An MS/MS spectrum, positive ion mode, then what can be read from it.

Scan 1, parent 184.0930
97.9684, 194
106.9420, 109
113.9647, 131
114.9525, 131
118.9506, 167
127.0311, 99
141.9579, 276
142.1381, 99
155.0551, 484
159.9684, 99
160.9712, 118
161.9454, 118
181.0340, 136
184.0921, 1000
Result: No confident match or formula. Observed at 1.3 min.

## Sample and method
Organism or sample type: Homo sapiens
Mass spectrometer: maXis impact HD
This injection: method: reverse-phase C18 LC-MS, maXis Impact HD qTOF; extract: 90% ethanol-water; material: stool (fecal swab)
Dataset: American Gut Phase 1 - Metabolomics
